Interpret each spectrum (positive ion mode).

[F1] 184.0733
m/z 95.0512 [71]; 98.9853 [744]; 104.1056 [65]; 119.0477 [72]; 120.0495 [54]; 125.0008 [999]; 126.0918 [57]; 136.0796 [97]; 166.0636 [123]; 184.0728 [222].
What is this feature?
Ion formula C5H15NO4P+; adduct and structure open. May be an in-source fragment. Confidence 1.00. Eluted at 0.3 min.
Peak assignments: 98.9853 H4O4P+ | 125.0008 C2H6O4P+ | 166.0636 C5H13NO3P+ | 184.0728 C5H15NO4P+ (precursor)

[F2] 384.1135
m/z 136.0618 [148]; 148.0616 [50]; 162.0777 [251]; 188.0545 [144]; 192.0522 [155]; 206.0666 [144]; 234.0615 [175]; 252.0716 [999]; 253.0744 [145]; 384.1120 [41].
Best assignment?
[M+H]+, C14H17N5O8, O=C(O)CC(Nc1ncnc2c1ncn2C1OC(CO)C(O)C1O)C(=O)O, S-N6-succinyladenosine [level 2]. Belongs to Purine nucleosides. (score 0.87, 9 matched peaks). Eluted at 0.5 min.

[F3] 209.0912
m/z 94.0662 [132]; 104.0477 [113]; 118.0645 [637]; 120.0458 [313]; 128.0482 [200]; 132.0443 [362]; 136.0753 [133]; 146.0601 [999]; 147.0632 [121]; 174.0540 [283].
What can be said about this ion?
Formula C10H12N2O3, ion [M+H]+. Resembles Kynurenine (Nc1ccccc1C(=O)CC(N)C(=O)O) but not peak for peak; possibly an isomer. Belongs to Organooxygen compounds. Eluted at 0.6 min.
Peak assignments: 94.0662 C6H8N+ | 118.0645 C8H8N+ | 120.0458 C7H6NO+ | 132.0443 C8H6NO+ | 136.0753 C8H10NO+ | 146.0601 C9H8NO+ | 174.0540 C10H8NO2+

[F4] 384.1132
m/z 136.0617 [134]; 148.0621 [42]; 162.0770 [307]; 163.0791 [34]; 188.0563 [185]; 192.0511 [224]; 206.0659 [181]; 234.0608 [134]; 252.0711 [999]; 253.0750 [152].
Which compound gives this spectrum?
Level 2: S-N6-succinyladenosine | C14H17N5O8 | [M+H]+ | O=C(O)CC(Nc1ncnc2c1ncn2C1OC(CO)C(O)C1O)C(=O)O. Belongs to Nucleosides, nucleotides, and analogues / Purine nucleosides. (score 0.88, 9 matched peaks). Eluted at 0.6 min.
Peak assignments: 148.0621 C6H6N5+

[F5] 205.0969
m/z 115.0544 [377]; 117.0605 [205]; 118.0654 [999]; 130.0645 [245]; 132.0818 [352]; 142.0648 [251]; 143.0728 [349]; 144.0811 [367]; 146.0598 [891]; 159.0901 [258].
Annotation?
Putatively Tryptophan (C11H12N2O2, [M+H]+): NC(Cc1c[nH]c2ccccc12)C(=O)O. Belongs to Organoheterocyclic compounds / Indoles and derivatives. Eluted at 0.9 min.
Peak assignments: 115.0544 C9H7+ | 118.0654 C8H8N+ (*c1c[nH]c2ccccc12) | 130.0645 C9H8N+ indolylmethyl (quinolinium) | 132.0818 C9H10N+ (*Cc1c[nH]c2ccccc12) | 142.0648 C10H8N+ | 144.0811 C10H10N+ | 146.0598 C9H8NO+

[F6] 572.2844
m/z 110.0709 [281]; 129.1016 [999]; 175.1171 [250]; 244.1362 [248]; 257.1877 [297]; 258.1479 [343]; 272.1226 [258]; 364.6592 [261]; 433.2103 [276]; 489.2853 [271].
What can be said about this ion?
Unassigned. Eluted at 3.2 min.

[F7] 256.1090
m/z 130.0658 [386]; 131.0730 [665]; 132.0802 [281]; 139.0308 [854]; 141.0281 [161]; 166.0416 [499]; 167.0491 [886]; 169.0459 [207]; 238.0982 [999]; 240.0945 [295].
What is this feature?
C13H18ClNO2, [M+H]+: Radafaxine or an isomer (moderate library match). CC1NC(C)(C)COC1(O)c1cccc(Cl)c1. (Oxazinanes). Eluted at 3.5 min.
Peak assignments: 130.0658 C9H8N+ | 132.0802 C9H10N+ | 139.0308 C8H8Cl+ | 166.0416 C9H9ClN+ | 238.0982 C13H17ClNO+

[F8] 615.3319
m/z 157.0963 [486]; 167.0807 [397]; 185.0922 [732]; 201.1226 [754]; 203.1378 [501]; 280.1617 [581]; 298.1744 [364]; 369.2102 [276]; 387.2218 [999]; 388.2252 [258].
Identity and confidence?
Likely formula C27H46N6O10 ([M+H]+, ion C27H47N6O10+). Likely class: Polypeptides. Confidence 0.97. Eluted at 4.0 min.
Peak assignments: 167.0807 C8H11N2O2+ | 185.0922 C8H13N2O3+ | 201.1226 C9H17N2O3+ | 280.1617 C9H22N5O5+

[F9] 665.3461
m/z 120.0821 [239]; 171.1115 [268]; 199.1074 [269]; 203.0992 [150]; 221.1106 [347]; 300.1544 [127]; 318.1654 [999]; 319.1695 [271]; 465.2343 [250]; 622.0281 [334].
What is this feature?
Likely formula C31H48N6O10 ([M+H]+, ion C31H49N6O10+). Likely class: Polypeptides. Confidence 0.92. Eluted at 4.0 min.
Peak assignments: 120.0821 C8H10N+ | 199.1074 C9H15N2O3+ | 318.1654 C13H24N3O6+

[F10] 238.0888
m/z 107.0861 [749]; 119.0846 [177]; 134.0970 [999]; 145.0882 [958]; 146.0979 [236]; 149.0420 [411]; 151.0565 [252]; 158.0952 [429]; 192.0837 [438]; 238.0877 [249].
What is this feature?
Likely formula C12H15NO2S ([M+H]+, ion C12H16NO2S+). Likely class: Carboxylic acids and derivatives. Confidence 0.97. Eluted at 4.2 min.
Peak assignments: 107.0861 C8H11+ | 119.0846 C9H11+ | 134.0970 C9H12N+ | 146.0979 C10H12N+ | 149.0420 C9H9S+ | 151.0565 C9H11S+ | 192.0837 C11H14NS+ | 238.0877 C12H16NO2S+ (precursor)
Ranked candidates for C12H15NO2S [M+H]+: 0.13 2-(3,4-dimethylphenyl)-1,3-thiazolidine-4-carboxylic acid, Cc1ccc(C2NC(C(=O)O)CS2)cc1C | 0.13 2-(3,5-dimethylphenyl)-1,3-thiazolidine-4-carboxylic acid, Cc1cc(C)cc(C2NC(C(=O)O)CS2)c1 | 0.74 not listed

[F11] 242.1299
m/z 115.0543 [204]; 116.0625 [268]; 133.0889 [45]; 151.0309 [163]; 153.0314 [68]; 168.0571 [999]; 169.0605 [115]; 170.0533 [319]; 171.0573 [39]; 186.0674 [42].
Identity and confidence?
[M+H]+ of C13H20ClNO: threo-Dihydrobupropion, CC(NC(C)(C)C)C(O)c1cccc(Cl)c1. Likely class: Benzene and substituted derivatives. Confidence 0.91. Eluted at 4.2 min.
Peak assignments: 115.0543 C9H7+ | 168.0571 C9H11ClN+ | 186.0674 C9H13ClNO+ (*NC(C)C(O)c1cccc(Cl)c1)
Ranked candidates for C13H20ClNO [M+H]+: 0.91 threo-Dihydrobupropion, CC(NC(C)(C)C)C(O)c1cccc(Cl)c1 | 0.09 not listed

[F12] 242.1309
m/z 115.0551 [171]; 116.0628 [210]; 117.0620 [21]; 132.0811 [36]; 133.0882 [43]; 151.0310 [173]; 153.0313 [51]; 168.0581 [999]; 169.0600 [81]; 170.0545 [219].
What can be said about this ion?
[M+H]+ of C13H20ClNO: threo-Dihydrobupropion, CC(NC(C)(C)C)C(O)c1cccc(Cl)c1. Likely class: Benzene and substituted derivatives. Confidence 0.92. Eluted at 4.3 min.
Peak assignments: 115.0551 C9H7+ | 168.0581 C9H11ClN+
Ranked candidates for C13H20ClNO [M+H]+: 0.92 threo-Dihydrobupropion, CC(NC(C)(C)C)C(O)c1cccc(Cl)c1 | 0.08 not listed

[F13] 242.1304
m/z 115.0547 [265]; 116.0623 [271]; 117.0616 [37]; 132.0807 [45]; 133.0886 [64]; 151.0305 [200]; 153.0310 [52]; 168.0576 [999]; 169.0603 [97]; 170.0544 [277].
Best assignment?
[M+H]+ of C13H20ClNO: threo-Dihydrobupropion, CC(NC(C)(C)C)C(O)c1cccc(Cl)c1. Likely class: Benzene and substituted derivatives. Confidence 0.92. Eluted at 4.3 min.
Peak assignments: 115.0547 C9H7+ | 132.0807 C9H10N+ | 168.0576 C9H11ClN+
Ranked candidates for C13H20ClNO [M+H]+: 0.92 threo-Dihydrobupropion, CC(NC(C)(C)C)C(O)c1cccc(Cl)c1 | 0.08 not listed

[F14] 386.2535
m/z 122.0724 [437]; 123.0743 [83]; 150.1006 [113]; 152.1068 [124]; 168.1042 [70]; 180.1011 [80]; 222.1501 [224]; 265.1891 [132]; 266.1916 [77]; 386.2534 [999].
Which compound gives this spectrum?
Level 3: C21H31N5O2 | [M+H]+ | buspirone or isomer | O=C1CC2(CCCC2)CC(=O)N1CCCCN1CCN(c2ncccn2)CC1. Class: Diazinanes. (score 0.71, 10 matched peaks). Eluted at 4.6 min.
Peak assignments: 122.0724 C6H8N3+ | 152.1068 C9H14NO+ | 222.1501 C13H20NO2+ | 386.2534 C21H32N5O2+ (precursor)

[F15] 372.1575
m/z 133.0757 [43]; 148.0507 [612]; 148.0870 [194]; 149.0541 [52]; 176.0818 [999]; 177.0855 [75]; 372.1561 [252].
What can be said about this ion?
Level 2: Trazodone | C19H22ClN5O | [M+H]+ | O=c1n(CCCN2CCN(c3cccc(Cl)c3)CC2)nc2ccccn12. Compound class: Organoheterocyclic compounds > Diazinanes. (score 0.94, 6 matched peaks). Eluted at 4.6 min.
Peak assignments: 133.0757 C8H9N2+ | 148.0507 C7H6N3O+ (*Cn1nc2ccccn2c1=O) | 148.0870 C8H10N3+ | 176.0818 C9H10N3O+ (*CCCn1nc2ccccn2c1=O) | 372.1561 C19H23ClN5O+ (precursor)

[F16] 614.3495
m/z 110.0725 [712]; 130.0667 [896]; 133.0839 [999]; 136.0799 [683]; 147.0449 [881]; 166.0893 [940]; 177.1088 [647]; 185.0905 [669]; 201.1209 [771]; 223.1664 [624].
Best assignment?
No annotation. Eluted at 5.5 min.

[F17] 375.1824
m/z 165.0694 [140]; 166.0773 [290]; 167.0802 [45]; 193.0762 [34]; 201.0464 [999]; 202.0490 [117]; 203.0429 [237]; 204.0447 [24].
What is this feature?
[M+H]+, C21H27ClN2O2, c1ccccc1C(c1ccc(Cl)cc1)N1CCN(CCOCCO)CC1, Hydroxyzine [level 2]. (Benzenoids > Benzene and substituted derivatives). Eluted at 5.9 min.
Peak assignments: 165.0694 C13H9+ | 193.0762 C13H9N2+

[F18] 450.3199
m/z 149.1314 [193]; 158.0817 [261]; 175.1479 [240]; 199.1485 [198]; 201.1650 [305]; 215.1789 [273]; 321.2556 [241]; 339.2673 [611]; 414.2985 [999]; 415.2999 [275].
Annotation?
C26H43NO5, seen as [M+H]+. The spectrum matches glycodeoxycholic acid, C12CCC3C(CC(O)C4(C)C(C(C)CCC(=O)NCC(=O)O)CCC34)C1(C)CCC(O)C2 (MSI level 2). Compound class: Lipids and lipid-like molecules / Steroids and steroid derivatives. Eluted at 7.0 min.
Peak assignments: 149.1314 C11H17+ | 158.0817 C7H12NO3+ (*C(C)CCC(=O)NCC(=O)O) | 175.1479 C13H19+ | 199.1485 C15H19+ | 201.1650 C15H21+ | 215.1789 C16H23+ | 321.2556 C24H33+ | 339.2673 C24H35O+ | 414.2985 C26H40NO3+

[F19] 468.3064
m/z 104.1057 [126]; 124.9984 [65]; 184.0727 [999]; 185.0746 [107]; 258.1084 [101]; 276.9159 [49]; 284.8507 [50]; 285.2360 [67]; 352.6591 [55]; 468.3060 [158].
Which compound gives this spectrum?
Level 3: LPC 14:0 | C22H46NO7P | [M+H]+. Eluted at 7.9 min.
Peak assignments: 184.0727 C5H15NO4P+ | 258.1084 C8H21NO6P+ | 468.3060 C22H47NO7P+ (precursor)

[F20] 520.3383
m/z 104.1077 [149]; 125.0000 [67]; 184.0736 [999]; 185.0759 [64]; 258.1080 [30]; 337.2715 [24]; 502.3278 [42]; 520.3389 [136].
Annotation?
[M+H]+ of LPC 18:2, C26H50NO7P (rule-based lipid annotation). Eluted at 8.4 min.
Peak assignments: 104.1077 C5H14NO+ | 125.0000 C2H6O4P+ | 184.0736 C5H15NO4P+ | 502.3278 C26H49NO6P+ | 520.3389 C26H51NO7P+ (precursor)

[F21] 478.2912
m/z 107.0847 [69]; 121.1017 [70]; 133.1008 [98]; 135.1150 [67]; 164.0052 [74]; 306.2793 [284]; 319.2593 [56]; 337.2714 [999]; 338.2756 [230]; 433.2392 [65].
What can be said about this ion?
Level 3: LPE 18:2 | C23H44NO7P | [M+H]+. Eluted at 8.4 min.
Peak assignments: 107.0847 C8H11+ | 121.1017 C9H13+ | 133.1008 C10H13+ | 306.2793 C20H36NO+ | 337.2714 C21H37O3+ | 433.2392 C21H38O7P+

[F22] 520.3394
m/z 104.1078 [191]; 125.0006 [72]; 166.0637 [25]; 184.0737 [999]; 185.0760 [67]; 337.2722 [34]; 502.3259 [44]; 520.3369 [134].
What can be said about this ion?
Fragments are those of a lysophosphatidylcholine. Mass fits LPC 18:2, C26H50NO7P, as [M+H]+. Eluted at 8.5 min.
Peak assignments: 104.1078 C5H14NO+ | 125.0006 C2H6O4P+ | 184.0737 C5H15NO4P+ | 502.3259 C26H49NO6P+ | 520.3369 C26H51NO7P+ (precursor)

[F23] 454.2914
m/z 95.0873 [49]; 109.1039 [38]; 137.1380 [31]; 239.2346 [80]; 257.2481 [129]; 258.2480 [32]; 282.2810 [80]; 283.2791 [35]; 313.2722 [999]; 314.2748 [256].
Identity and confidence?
LPE 16:0, C21H44NO7P, [M+H]+; lysophosphatidylethanolamine by its class-specific fragments. Eluted at 8.5 min.
Peak assignments: 257.2481 C16H33O2+ | 282.2810 C18H36NO+ | 313.2722 C19H37O3+

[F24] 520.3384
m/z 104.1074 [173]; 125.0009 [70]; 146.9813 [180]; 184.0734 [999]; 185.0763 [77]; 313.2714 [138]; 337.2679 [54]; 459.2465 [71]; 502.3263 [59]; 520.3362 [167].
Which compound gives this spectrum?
Likely formula C26H50NO7P ([M+H]+, ion C26H51NO7P+). Likely class: Glycerophospholipids. Confidence 0.99. Eluted at 8.5 min.
Peak assignments: 104.1074 C5H14NO+ | 125.0009 C2H6O4P+ | 184.0734 C5H15NO4P+ | 502.3263 C26H49NO6P+ | 520.3362 C26H51NO7P+ (precursor)

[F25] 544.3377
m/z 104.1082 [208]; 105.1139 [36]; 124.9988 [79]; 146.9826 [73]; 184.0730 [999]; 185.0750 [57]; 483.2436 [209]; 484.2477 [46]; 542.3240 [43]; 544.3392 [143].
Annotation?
Lipid LPC 20:4 (C28H50NO7P, [M+H]+); chains and positions are not fixed. Confidence 0.92. Eluted at 8.5 min.
Peak assignments: 104.1082 C5H14NO+ | 124.9988 C2H6O4P+ | 184.0730 C5H15NO4P+ | 544.3392 C28H51NO7P+ (precursor)

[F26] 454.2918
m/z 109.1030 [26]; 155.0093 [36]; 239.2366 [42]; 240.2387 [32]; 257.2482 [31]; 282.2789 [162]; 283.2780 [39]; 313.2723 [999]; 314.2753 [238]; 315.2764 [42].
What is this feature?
[M+H]+ of LPE 16:0, C21H44NO7P (rule-based lipid annotation). The spectrum gives chain length, not branching or attachment site. Eluted at 8.6 min.
Peak assignments: 239.2366 C16H31O+ | 282.2789 C18H36NO+ | 313.2723 C19H37O3+

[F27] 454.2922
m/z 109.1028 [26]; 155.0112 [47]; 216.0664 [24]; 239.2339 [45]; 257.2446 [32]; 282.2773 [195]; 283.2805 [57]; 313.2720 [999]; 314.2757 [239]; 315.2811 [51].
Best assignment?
LPE 16:0, C21H44NO7P, [M+H]+; lysophosphatidylethanolamine by its class-specific fragments. Eluted at 8.6 min.
Peak assignments: 155.0112 C3H8O5P+ | 282.2773 C18H36NO+ | 313.2720 C19H37O3+

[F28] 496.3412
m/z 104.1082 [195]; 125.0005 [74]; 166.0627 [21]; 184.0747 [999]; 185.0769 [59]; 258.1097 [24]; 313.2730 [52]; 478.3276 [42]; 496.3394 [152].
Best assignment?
[M+H]+ of LPC 16:0, C24H50NO7P (rule-based lipid annotation). Eluted at 8.7 min.
Peak assignments: 104.1082 C5H14NO+ | 125.0005 C2H6O4P+ | 313.2730 C19H37O3+ | 478.3276 C24H49NO6P+ | 496.3394 C24H51NO7P+ (precursor)

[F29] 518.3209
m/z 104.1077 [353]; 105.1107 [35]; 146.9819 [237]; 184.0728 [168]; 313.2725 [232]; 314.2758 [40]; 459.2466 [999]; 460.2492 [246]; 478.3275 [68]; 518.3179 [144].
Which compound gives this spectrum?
Lipid LPC 16:0 (C24H50NO7P, [M+Na]+); chains and positions are not fixed. Confidence 0.95. Eluted at 8.7 min.
Peak assignments: 104.1077 C5H14NO+ | 146.9819 C2H5NaO4P+ | 313.2725 C19H37O3+ | 459.2466 C21H41NaO7P+

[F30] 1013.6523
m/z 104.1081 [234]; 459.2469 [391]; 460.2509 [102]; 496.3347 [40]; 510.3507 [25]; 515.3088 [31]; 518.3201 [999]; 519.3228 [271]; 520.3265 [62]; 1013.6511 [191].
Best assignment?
Ion formula C48H100N2NaO14P2+; adduct and structure open. Likely class: Glycerophospholipids. Confidence 0.99. Eluted at 8.7 min.
Peak assignments: 104.1081 C5H14NO+ | 1013.6511 C48H100N2NaO14P2+ (precursor)

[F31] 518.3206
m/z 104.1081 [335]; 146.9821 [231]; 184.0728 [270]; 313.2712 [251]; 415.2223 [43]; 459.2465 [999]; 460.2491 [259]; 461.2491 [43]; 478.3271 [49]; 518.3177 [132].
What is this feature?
Lipid LPC 16:0 (C24H50NO7P, [M+Na]+); chains and positions are not fixed. Confidence 0.95. Eluted at 8.7 min.
Peak assignments: 104.1081 C5H14NO+ | 146.9821 C2H5NaO4P+ | 415.2223 C19H37NaO6P+ | 459.2465 C21H41NaO7P+ | 518.3177 C24H50NNaO7P+ (precursor)

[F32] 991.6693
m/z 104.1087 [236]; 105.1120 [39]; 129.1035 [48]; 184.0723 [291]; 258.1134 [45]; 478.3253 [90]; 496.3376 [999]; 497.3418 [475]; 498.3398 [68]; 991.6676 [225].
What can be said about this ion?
Ion formula C48H101N2O14P2+; adduct and structure open. Likely class: Glycerophospholipids. Confidence 0.98. Eluted at 8.7 min.
Peak assignments: 129.1035 C6H13N2O+ | 184.0723 C5H15NO4P+ | 258.1134 C15H16NO3+ | 991.6676 C48H101N2O14P2+ (precursor)

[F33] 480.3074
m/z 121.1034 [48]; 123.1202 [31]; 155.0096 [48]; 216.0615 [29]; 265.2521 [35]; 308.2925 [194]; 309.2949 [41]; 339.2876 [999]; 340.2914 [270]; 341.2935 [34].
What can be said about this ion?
Lipid: LPE 18:1 (C23H46NO7P, [M+H]+). Eluted at 8.8 min.
Peak assignments: 155.0096 C3H8O5P+ | 339.2876 C21H39O3+

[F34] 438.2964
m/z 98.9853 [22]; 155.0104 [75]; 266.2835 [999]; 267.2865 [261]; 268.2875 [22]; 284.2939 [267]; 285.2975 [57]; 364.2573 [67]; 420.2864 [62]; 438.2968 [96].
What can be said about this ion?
Level 3: C21H44NO6P | [M+H]+ | LPE O-16:1 or isomer. Class: ether lysophosphatidylethanolamine. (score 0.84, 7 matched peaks). Eluted at 8.8 min.
Peak assignments: 98.9853 H4O4P+ | 155.0104 C3H8O5P+ | 266.2835 C18H36N+ | 284.2939 C18H38NO+ | 420.2864 C21H43NO5P+ | 438.2968 C21H45NO6P+ (precursor)

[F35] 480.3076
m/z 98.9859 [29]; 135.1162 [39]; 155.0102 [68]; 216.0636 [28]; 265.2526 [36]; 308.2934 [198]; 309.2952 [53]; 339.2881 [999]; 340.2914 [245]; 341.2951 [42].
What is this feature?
LPE 18:1, C23H46NO7P, [M+H]+; lysophosphatidylethanolamine by its class-specific fragments. Eluted at 8.9 min.
Peak assignments: 155.0102 C3H8O5P+ | 308.2934 C20H38NO+ | 339.2881 C21H39O3+

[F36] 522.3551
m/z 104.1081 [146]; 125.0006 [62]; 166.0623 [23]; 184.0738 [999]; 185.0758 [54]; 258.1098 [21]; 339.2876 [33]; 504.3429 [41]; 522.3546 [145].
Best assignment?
lysophosphatidylcholine; LPC 18:1; C26H52NO7P; [M+H]+. Eluted at 8.9 min.
Peak assignments: 104.1081 C5H14NO+ | 125.0006 C2H6O4P+ | 184.0738 C5H15NO4P+ | 504.3429 C26H51NO6P+ | 522.3546 C26H53NO7P+ (precursor)

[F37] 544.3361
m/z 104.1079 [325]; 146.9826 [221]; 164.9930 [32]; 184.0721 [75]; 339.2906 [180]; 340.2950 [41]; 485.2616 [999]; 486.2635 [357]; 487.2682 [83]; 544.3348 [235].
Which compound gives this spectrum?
Likely formula C26H52NO7P ([M+Na]+, ion C26H52NNaO7P+). Likely class: Glycerophospholipids. Confidence 0.96. Eluted at 8.9 min.
Peak assignments: 104.1079 C5H14NO+ | 146.9826 C2H5NaO4P+ | 339.2906 C21H39O3+ | 485.2616 C23H43NaO7P+ | 544.3348 C26H52NNaO7P+ (precursor)

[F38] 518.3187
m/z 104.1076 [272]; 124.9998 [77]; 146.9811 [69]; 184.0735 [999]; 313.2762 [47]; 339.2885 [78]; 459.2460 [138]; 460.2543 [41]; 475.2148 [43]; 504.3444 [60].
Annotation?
Ion formula C24H50NNaO7P+; adduct and structure open. Likely class: Glycerophospholipids. Confidence 1.00. Eluted at 8.9 min.
Peak assignments: 104.1076 C5H14NO+ | 146.9811 C2H5NaO4P+ | 459.2460 C21H41NaO7P+

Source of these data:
Sample origin: Homo sapiens
Instrument: maXis
Method: aqueous extract, maXis
Material: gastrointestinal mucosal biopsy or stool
Title: Human dataset
